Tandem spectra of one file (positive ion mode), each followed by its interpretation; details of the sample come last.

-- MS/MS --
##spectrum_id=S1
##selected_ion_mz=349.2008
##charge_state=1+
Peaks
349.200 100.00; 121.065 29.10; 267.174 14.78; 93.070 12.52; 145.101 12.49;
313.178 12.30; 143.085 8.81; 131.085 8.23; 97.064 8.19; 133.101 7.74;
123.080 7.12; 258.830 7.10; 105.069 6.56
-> C20H29O5+; most likely C20H28O5 as [M+H]+. No structure assigned. Class: Steroids and steroid derivatives. Estimated probability 0.97. It comes off at 263 s.
Ranked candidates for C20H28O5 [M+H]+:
- 45% CC12CCC(=O)C=C1CCC1C2C(O)CC2(C)C1CCC2(O)C(=O)O
- 7% CC12CCC(=O)C=C1CCC1C3CCC(O)(C(=O)CO)C3CC(O)C12
- 7% CC(=O)C1C(O)C(O)C2C1CC(O)C1C2CCC2=CC(=O)CCC21C
- 5% CC12CCC(=O)C=C1CCC1C2OCC2(C)C1CCC2(O)C(=O)CO
- 3% CC12CCC(=O)C=C1CCC1C2C(O)CC2(O)C(C(=O)CO)CCC12
- 33% something else

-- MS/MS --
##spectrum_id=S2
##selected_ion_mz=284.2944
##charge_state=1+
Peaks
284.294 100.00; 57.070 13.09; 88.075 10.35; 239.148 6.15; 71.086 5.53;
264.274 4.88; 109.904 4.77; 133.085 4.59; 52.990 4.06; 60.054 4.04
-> Assigned ions: 88.075 C4H10NO+, 71.086 C5H11+, 57.070 C4H9+. C18H38NO+; most likely C18H37NO as [M+H]+. No structure assigned. Estimated probability 0.92. It comes off at 267 s.
Ranked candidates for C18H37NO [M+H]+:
- 42% 4-tetradecylmorpholine, CCCCCCCCCCCCCCN1CCOCC1
- 58% something else

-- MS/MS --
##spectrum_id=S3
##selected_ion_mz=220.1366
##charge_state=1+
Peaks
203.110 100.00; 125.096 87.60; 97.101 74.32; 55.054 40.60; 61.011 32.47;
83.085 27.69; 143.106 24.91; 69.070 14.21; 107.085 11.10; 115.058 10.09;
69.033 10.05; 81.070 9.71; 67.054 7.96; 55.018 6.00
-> Ion formula C10H22NO2S+; adduct and structure open. Class: Lactones. Estimated probability 0.96. It comes off at 271 s.

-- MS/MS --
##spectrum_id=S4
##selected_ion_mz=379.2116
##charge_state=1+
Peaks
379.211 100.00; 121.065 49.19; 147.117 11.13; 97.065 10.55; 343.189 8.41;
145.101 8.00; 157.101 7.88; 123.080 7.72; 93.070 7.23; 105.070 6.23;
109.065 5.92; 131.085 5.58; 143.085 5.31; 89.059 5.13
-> C21H31O6+; most likely C21H30O6 as [M+H]+. No structure assigned. Class: Steroids and steroid derivatives. Estimated probability 0.96. It comes off at 272 s.
Ranked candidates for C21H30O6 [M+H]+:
- 14% CC12CCC(=O)C=C1CCC1C2C(O)CC2(C)C1CCC2(O)C(=O)C(O)O
- 8% 18-hydroxycortisol, CC12CCC(=O)C=C1CCC1C2C(O)CC2(CO)C1CCC2(O)C(=O)CO
- 5% CC12CCC(=O)C=C1CC(O)C1C2C(O)CC2(C)C1CCC2(O)C(=O)CO
- 5% CC12CCC(=O)C=C1CCC1C2C(O)CC23COC(O)(CO)C2(O)CCC13
- 4% CC12CCC(=O)C=C1CCC1C2C(O)CC2(C)C(O)(C(=O)CO)CCC12O
- 64% something else

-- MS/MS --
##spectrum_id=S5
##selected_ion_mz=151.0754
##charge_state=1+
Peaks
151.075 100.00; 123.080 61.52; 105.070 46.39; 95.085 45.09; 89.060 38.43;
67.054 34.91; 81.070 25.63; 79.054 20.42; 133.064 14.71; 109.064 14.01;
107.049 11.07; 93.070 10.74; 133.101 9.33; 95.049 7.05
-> Fragment formulas: 123.080 C8H11O+, 105.070 C8H9+, 95.085 C7H11+, 67.054 C5H7+. Ion formula C9H11O2+; adduct and structure open. Estimated probability 1.00. It comes off at 274 s.

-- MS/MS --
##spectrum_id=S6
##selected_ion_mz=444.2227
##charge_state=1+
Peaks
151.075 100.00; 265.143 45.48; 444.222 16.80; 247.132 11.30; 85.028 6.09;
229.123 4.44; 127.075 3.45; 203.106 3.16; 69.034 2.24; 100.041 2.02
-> C21H34NO9+; most likely C21H30O9 as [M+NH4]+. No structure assigned. Estimated probability 0.97. It comes off at 275 s.
Ranked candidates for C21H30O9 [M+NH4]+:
- 37% gamma-CEHC Glc, Cc1c(OC2OC(CO)C(O)C(O)C2O)cc2c(c1C)OC(C)(CCC(=O)O)CC2
- 63% something else

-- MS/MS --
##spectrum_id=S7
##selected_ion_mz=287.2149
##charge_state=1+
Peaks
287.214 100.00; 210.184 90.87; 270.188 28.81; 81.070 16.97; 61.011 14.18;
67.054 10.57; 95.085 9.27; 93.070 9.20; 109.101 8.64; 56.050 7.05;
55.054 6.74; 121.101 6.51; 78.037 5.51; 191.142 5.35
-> Ion formula C15H31N2OS+; adduct and structure open. Estimated probability 0.97. It comes off at 287 s.

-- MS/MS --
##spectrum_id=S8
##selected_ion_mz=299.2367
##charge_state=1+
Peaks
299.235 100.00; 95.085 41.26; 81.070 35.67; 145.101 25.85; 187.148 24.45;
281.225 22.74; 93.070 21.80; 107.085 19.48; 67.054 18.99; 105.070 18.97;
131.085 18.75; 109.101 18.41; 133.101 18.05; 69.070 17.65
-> Ion formula C21H31O+; adduct and structure open. Class: Steroids and steroid derivatives. Estimated probability 1.00. It comes off at 287 s.
Ranked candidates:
- 10% CC(=O)C1CCC2C3C=CC4=CCCCC4(C)C3CCC12C as [M+H]+
- 5% 5beta-pregnan-3,20-dione, CC(=O)C1CCC2C3CCC4CC(=O)CCC4(C)C3CCC12C as [M+H-H2O]+
- 4% C=C1CCCCC1=CC=C1CCCC2(C)C(C(C)=O)CCC12 as [M+H]+
- 81% something else

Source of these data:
Species: Mus musculus
MS platform: Q Exactive
Study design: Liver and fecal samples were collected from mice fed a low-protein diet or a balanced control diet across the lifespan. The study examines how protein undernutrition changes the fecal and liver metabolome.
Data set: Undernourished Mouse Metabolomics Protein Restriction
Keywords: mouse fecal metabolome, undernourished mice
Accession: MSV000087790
